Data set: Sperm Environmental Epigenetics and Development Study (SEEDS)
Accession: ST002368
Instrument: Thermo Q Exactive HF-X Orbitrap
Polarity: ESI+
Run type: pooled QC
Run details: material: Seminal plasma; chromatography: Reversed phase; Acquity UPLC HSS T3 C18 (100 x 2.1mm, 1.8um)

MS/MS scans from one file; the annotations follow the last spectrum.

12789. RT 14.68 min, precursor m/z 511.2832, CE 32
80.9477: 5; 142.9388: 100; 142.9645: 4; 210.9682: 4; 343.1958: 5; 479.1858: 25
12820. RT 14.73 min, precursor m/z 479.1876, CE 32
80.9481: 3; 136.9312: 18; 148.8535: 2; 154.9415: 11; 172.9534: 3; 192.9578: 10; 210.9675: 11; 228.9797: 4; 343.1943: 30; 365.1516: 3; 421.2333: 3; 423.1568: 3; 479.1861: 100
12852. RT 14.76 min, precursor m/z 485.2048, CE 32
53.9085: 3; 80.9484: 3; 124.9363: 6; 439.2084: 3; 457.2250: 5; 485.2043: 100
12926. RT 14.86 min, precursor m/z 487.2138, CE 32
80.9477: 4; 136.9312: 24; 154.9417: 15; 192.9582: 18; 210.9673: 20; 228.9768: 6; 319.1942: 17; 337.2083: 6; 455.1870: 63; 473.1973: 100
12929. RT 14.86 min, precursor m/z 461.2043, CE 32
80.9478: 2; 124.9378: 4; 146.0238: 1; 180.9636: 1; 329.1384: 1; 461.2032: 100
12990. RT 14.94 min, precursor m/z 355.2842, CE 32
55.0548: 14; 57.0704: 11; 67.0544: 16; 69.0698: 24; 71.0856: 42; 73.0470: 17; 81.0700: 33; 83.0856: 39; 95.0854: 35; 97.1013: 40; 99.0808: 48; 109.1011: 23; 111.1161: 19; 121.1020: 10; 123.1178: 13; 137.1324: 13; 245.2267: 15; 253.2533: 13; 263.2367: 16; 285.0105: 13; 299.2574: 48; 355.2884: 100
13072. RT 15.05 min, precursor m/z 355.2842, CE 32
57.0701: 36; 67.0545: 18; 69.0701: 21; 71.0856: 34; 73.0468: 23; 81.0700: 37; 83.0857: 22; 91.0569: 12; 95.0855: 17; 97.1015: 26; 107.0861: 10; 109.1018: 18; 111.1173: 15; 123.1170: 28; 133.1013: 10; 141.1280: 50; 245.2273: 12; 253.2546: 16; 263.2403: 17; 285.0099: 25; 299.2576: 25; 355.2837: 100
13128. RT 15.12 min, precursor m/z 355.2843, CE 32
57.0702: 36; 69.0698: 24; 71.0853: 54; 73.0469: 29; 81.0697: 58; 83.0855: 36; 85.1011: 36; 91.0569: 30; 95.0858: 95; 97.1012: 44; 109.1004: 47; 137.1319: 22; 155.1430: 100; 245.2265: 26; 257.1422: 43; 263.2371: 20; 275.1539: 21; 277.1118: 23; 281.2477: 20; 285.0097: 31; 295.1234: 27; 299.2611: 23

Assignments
12789 (511.2832): Unknown.
12820 (479.1876): Unassigned.
12852 (485.2048): No annotation.
12926 (487.2138): Unassigned.
12929 (461.2043): Not annotated.
12990 (355.2842): No annotation.
13072 (355.2842): The ion is C21H39O4+.
Fragment ions: 57.0701 C4H9+; 67.0545 C5H7+; 69.0701 C5H9+; 71.0856 C5H11+; 81.0700 C6H9+; 83.0857 C6H11+; 95.0855 C7H11+; 97.1015 C7H13+; 107.0861 C8H11+; 109.1018 C8H13+; 111.1173 C8H15+; 123.1170 C9H15+; 133.1013 C10H13+; 141.1280 C9H17O+; 245.2273 C18H29+ (loss of C3H10O4); 299.2576 C18H35O3+ (loss of C3H4O); 355.2837 C21H39O4+ precursor
13128 (355.2843): The ion is C21H39O4+.
Fragment ions: 57.0702 C4H9+; 69.0698 C5H9+; 71.0853 C5H11+; 81.0697 C6H9+; 83.0855 C6H11+; 85.1011 C6H13+; 95.0858 C7H11+; 97.1012 C7H13+; 109.1004 C8H13+; 137.1319 C10H17+; 155.1430 C10H19O+; 245.2265 C18H29+ (loss of C3H10O4); 263.2371 C18H31O+ (loss of C3H8O3); 281.2477 C18H33O2+ (loss of C3H6O2)
